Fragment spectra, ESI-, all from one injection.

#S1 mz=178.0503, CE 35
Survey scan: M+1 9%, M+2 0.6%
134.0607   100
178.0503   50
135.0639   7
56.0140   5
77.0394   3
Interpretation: Ion formula C9H8NO3-; adduct and structure open. It comes off at 10.4 min.
Peak formulas, by exact mass: 56.0140 C2H2NO-; 134.0607 C8H8NO- loss of CO2; 178.0503 C9H8NO3- precursor

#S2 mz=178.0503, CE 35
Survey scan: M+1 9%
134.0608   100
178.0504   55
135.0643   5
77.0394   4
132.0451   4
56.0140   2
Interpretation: Ion formula C9H8NO3-; adduct and structure open. It comes off at 10.5 min.
Peak formulas, by exact mass: 134.0608 C8H8NO- loss of CO2; 178.0504 C9H8NO3- precursor

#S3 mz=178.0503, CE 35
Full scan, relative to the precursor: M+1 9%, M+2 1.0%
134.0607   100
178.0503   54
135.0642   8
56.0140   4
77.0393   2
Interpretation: Ion formula C9H8NO3-; adduct and structure open. It comes off at 10.5 min.
Peak formulas, by exact mass: 56.0140 C2H2NO-; 134.0607 C8H8NO- loss of CO2; 178.0503 C9H8NO3- precursor

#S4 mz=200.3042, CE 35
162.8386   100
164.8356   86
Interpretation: Not annotated. It comes off at 10.5 min.

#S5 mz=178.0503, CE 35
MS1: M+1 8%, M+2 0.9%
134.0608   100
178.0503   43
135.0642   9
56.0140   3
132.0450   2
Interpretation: Ion formula C9H8NO3-; adduct and structure open. It comes off at 10.5 min.
Peak formulas, by exact mass: 134.0608 C8H8NO- loss of CO2; 178.0503 C9H8NO3- precursor

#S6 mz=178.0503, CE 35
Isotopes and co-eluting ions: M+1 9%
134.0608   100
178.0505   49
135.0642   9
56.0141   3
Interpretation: Ion formula C9H8NO3-; adduct and structure open. It comes off at 10.5 min.
Peak formulas, by exact mass: 134.0608 C8H8NO- loss of CO2; 178.0505 C9H8NO3- precursor

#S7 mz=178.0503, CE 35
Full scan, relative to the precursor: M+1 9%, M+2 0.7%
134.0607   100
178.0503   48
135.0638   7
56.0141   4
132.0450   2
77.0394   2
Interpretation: Ion formula C9H8NO3-; adduct and structure open. It comes off at 10.5 min.
Peak formulas, by exact mass: 56.0141 C2H2NO-; 134.0607 C8H8NO- loss of CO2; 178.0503 C9H8NO3- precursor

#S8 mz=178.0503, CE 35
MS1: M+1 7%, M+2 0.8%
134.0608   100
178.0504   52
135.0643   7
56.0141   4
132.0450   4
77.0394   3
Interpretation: Ion formula C9H8NO3-; adduct and structure open. It comes off at 10.5 min.
Peak formulas, by exact mass: 134.0608 C8H8NO- loss of CO2; 178.0504 C9H8NO3- precursor

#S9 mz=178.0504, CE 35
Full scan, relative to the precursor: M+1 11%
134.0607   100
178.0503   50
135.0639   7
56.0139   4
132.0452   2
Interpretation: Ion formula C9H8NO3-; adduct and structure open. It comes off at 10.6 min.
Peak formulas, by exact mass: 134.0607 C8H8NO- loss of CO2; 178.0503 C9H8NO3- precursor

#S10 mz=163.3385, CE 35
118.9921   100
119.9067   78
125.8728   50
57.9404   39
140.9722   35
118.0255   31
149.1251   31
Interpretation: Not annotated. It comes off at 10.6 min.

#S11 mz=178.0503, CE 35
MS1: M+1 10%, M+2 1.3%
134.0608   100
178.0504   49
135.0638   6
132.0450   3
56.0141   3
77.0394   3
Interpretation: Ion formula C9H8NO3-; adduct and structure open. It comes off at 10.6 min.
Peak formulas, by exact mass: 134.0608 C8H8NO- loss of CO2; 178.0504 C9H8NO3- precursor

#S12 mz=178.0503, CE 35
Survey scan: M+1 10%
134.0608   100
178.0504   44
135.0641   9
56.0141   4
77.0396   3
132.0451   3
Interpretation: Ion formula C9H8NO3-; adduct and structure open. It comes off at 10.6 min.
Peak formulas, by exact mass: 134.0608 C8H8NO- loss of CO2; 178.0504 C9H8NO3- precursor

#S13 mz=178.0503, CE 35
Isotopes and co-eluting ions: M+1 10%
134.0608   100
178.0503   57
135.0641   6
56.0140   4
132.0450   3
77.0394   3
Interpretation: Ion formula C9H8NO3-; adduct and structure open. It comes off at 10.6 min.
Peak formulas, by exact mass: 134.0608 C8H8NO- loss of CO2; 178.0503 C9H8NO3- precursor

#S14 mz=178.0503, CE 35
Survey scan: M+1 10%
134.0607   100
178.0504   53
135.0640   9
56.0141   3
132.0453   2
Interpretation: Ion formula C9H8NO3-; adduct and structure open. It comes off at 10.6 min.
Peak formulas, by exact mass: 134.0607 C8H8NO- loss of CO2; 178.0504 C9H8NO3- precursor

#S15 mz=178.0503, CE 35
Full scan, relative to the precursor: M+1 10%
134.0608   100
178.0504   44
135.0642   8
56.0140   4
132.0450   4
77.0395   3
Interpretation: Ion formula C9H8NO3-; adduct and structure open. It comes off at 10.6 min.
Peak formulas, by exact mass: 134.0608 C8H8NO- loss of CO2; 178.0504 C9H8NO3- precursor

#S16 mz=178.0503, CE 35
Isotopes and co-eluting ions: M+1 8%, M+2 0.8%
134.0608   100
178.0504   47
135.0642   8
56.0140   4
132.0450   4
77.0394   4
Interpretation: Ion formula C9H8NO3-; adduct and structure open. It comes off at 10.7 min.
Peak formulas, by exact mass: 56.0140 C2H2NO-; 134.0608 C8H8NO- loss of CO2; 178.0504 C9H8NO3- precursor

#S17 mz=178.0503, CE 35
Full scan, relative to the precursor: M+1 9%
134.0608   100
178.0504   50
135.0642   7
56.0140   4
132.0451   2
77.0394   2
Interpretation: Ion formula C9H8NO3-; adduct and structure open. It comes off at 10.7 min.
Peak formulas, by exact mass: 56.0140 C2H2NO-; 134.0608 C8H8NO- loss of CO2; 178.0504 C9H8NO3- precursor

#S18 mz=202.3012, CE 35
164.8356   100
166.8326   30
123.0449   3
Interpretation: No annotation. It comes off at 10.7 min.

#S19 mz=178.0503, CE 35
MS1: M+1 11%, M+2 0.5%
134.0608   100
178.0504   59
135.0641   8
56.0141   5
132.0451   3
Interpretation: Ion formula C9H8NO3-; adduct and structure open. It comes off at 10.7 min.
Peak formulas, by exact mass: 56.0141 C2H2NO-; 134.0608 C8H8NO- loss of CO2; 178.0504 C9H8NO3- precursor

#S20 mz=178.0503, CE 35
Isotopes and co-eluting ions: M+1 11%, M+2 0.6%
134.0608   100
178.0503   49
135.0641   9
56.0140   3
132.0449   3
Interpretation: Ion formula C9H8NO3-; adduct and structure open. It comes off at 10.7 min.
Peak formulas, by exact mass: 134.0608 C8H8NO- loss of CO2; 178.0503 C9H8NO3- precursor

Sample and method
MS platform: Thermo Orbitrap Exploris 480
Sample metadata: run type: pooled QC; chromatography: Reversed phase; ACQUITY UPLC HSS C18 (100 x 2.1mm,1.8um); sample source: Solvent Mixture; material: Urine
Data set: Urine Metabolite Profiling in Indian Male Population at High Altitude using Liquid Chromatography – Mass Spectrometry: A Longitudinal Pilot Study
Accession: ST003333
